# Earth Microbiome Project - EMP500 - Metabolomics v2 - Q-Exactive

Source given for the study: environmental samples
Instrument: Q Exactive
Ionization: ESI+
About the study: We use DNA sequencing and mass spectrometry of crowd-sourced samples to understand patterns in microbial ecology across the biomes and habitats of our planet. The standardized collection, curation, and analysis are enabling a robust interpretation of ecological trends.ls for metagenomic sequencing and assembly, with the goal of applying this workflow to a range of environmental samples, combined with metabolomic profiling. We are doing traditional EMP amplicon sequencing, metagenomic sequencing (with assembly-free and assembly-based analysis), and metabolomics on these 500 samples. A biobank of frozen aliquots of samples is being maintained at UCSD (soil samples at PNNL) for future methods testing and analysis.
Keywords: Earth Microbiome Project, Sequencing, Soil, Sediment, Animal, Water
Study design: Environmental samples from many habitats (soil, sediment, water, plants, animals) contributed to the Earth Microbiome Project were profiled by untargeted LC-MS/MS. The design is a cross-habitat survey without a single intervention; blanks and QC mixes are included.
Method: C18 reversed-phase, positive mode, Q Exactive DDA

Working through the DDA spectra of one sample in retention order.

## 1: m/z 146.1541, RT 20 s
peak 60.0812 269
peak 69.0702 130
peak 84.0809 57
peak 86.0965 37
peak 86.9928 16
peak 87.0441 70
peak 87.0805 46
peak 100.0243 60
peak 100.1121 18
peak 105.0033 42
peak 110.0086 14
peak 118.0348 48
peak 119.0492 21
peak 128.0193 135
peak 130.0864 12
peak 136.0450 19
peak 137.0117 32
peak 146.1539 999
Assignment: Ion formula C8H20NO+; adduct and structure open. (p = 0.96).
Peaks:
- 146.1539: precursor
- 100.1121: C6H14N+ (loss of C2H6O)
- 87.0805: C5H11O+ (loss of C3H9N)
- 86.0965: C5H12N+ (loss of C3H8O)
- 84.0809: C5H10N+ (loss of C3H10O)
- 69.0702: C5H9+ (loss of C3H11NO)
- 60.0812: C3H10N+ (loss of C5H10O)
Structure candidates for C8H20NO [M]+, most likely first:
- 2-hydroxypentyl(trimethyl)azanium, CCCC(O)C[N+](C)(C)C: 39%
- 5-hydroxypentyl(trimethyl)azanium, C[N+](C)(C)CCCCCO: 19%
- (3-hydroxy-2-methylbutyl)-trimethylazanium, CC(O)C(C)C[N+](C)(C)C: 5%
- none of these: 37%

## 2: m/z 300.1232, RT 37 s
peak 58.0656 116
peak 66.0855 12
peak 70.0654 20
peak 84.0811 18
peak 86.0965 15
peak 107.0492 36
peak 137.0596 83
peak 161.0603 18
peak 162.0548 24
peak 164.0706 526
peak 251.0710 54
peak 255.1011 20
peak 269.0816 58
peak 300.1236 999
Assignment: Likely formula C17H17NO4 ([M+H]+, ion C17H18NO4+). (p = 0.91).
Peaks:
- 300.1236: precursor
- 269.0816: C16H13O4+ (loss of CH5N)
- 251.0710: C16H11O3+ (loss of CH7NO)
- 164.0706: C9H10NO2+
- 162.0548: C9H8NO2+
- 137.0596: C8H9O2+
- 107.0492: C7H7O+
- 58.0656: C3H8N+
Structure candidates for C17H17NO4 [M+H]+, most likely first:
- 2,3,9,10-Tetrahydroxyberbine, Oc1cc2c(cc1O)C1Cc3ccc(O)c(O)c3CN1CC2: 21%
- Oc1cc2c(cc1O)CN1CCc3cc(O)c(O)cc3C1C2: 15%
- none of these: 64%

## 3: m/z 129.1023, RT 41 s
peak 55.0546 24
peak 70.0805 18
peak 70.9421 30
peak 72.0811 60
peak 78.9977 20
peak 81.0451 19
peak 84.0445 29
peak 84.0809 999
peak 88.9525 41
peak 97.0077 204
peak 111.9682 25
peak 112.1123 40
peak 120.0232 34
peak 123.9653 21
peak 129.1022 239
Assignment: Ion formula C6H13N2O+; adduct and structure open. (p = 0.99).
Peaks:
- 129.1022: precursor
- 84.0809: C5H10N+ (loss of CH3NO)
- 72.0811: C4H10N+ (loss of C2H3NO)

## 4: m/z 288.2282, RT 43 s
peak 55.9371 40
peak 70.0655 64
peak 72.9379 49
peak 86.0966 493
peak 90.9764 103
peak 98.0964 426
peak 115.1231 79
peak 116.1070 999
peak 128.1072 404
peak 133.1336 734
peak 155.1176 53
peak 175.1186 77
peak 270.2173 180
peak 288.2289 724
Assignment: Likely formula C14H29N3O3 ([M+H]+, ion C14H30N3O3+). Class: Carboxylic acids and derivatives. (p = 0.94).
Peaks:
- 288.2289: precursor
- 270.2173: C14H28N3O2+ (loss of H2O)
- 155.1176: C8H15N2O+
- 133.1336: C6H17N2O+
- 128.1072: C7H14NO+
- 116.1070: C6H14NO+
- 115.1231: C6H15N2+
- 98.0964: C6H12N+
- 86.0966: C5H12N+
- 70.0655: C4H8N+

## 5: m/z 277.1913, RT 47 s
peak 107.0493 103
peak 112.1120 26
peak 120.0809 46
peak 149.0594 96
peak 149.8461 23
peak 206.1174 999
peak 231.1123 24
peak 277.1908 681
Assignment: Likely formula C16H24N2O2 ([M+H]+, ion C16H25N2O2+). (p = 0.91).
Peaks:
- 277.1908: precursor
- 206.1174: C12H16NO2+ (loss of C4H9N)
- 149.0594: C9H9O2+
- 120.0809: C8H10N+
- 107.0493: C7H7O+
Structure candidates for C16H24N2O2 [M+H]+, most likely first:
- O=C(CCc1ccc(O)cc1)NCCCN1CCCC1 (in silico): 21%
- none of these: 79%

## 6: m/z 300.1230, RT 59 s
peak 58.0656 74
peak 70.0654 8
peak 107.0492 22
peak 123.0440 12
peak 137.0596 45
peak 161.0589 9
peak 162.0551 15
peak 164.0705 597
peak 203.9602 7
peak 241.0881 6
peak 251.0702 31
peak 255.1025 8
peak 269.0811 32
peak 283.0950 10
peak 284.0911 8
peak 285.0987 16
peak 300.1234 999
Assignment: Ion formula C17H18NO4+; adduct and structure open. (p = 1.00).
Peaks:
- 300.1234: precursor
- 269.0811: C16H13O4+ (loss of CH5N)
- 251.0702: C16H11O3+ (loss of CH7NO)
- 164.0705: C9H10NO2+
- 137.0596: C8H9O2+
- 58.0656: C3H8N+

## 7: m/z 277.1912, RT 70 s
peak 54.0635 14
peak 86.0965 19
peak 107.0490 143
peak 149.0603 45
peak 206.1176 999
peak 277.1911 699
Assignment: Likely formula C16H24N2O2 ([M+H]+, ion C16H25N2O2+). (p = 0.91).
Peaks:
- 277.1911: precursor
- 206.1176: C12H16NO2+ (loss of C4H9N)
- 149.0603: C9H9O2+
- 107.0490: C7H7O+
Structure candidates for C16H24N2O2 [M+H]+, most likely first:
- O=C(CCc1ccc(O)cc1)NCCCN1CCCC1 (in silico): 21%
- none of these: 79%

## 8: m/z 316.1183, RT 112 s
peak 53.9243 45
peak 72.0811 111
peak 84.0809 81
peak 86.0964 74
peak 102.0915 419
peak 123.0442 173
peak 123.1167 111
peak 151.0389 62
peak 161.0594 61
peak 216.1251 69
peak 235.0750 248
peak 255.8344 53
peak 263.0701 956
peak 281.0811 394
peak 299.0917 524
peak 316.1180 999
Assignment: Tentative composition C17H18NO5+. (p = 0.76).
Peaks:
- 316.1180: precursor
- 299.0917: C17H15O5+ (loss of NH3)
- 281.0811: C17H13O4+ (loss of H2O + NH3)
- 263.0701: C17H11O3+ (loss of 2 H2O + NH3)
- 235.0750: C16H11O2+ (loss of CH7NO3)
- 161.0594: C10H9O2+
- 151.0389: C8H7O3+
- 123.0442: C7H7O2+
- 102.0915: C5H12NO+
- 86.0964: C5H12N+
- 84.0809: C5H10N+
- 72.0811: C4H10N+

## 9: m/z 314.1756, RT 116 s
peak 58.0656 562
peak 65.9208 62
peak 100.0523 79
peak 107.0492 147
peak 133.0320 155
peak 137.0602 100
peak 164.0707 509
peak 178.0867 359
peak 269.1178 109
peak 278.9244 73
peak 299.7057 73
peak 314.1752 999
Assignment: Tentative composition C19H24NO3+. (p = 0.84).
Peaks:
- 314.1752: precursor
- 269.1178: C17H17O3+ (loss of C2H7N)
- 178.0867: C10H12NO2+
- 164.0707: C9H10NO2+
- 137.0602: C8H9O2+
- 107.0492: C7H7O+
- 58.0656: C3H8N+

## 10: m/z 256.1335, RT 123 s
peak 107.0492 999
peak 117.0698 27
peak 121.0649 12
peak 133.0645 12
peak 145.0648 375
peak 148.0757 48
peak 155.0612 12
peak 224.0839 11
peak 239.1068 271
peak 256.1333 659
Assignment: Ion formula C16H18NO2+; adduct and structure open. Class: Isoquinolines and derivatives. (p = 1.00).
Peaks:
- 256.1333: precursor
- 239.1068: C16H15O2+ (loss of NH3)
- 148.0757: C9H10NO+
- 145.0648: C10H9O+
- 107.0492: C7H7O+

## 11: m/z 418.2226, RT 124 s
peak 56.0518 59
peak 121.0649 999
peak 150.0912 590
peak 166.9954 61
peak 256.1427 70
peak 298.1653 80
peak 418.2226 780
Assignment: Ion formula C23H32NO6+; adduct and structure open. (p = 0.97).
Peaks:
- 418.2226: precursor
- 298.1653: C15H24NO5+
- 150.0912: C9H12NO+
- 121.0649: C8H9O+

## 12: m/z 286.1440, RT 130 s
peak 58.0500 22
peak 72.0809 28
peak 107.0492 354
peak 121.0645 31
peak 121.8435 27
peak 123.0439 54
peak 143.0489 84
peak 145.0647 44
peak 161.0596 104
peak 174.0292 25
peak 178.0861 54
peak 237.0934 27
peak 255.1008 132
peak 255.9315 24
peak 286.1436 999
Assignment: Likely formula C17H19NO3 ([M+H]+, ion C17H20NO3+). (p = 0.98).
Peaks:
- 286.1436: precursor
- 255.1008: C16H15O3+ (loss of CH5N)
- 178.0861: C10H12NO2+
- 161.0596: C10H9O2+
- 145.0647: C10H9O+
- 143.0489: C10H7O+
- 123.0439: C7H7O2+
- 121.0645: C8H9O+
- 107.0492: C7H7O+
- 72.0809: C4H10N+
Structure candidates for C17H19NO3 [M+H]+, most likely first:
- CN1CCc2cc(O)c(O)cc2C1Cc1ccc(O)cc1: 41%
- none of these: 59%
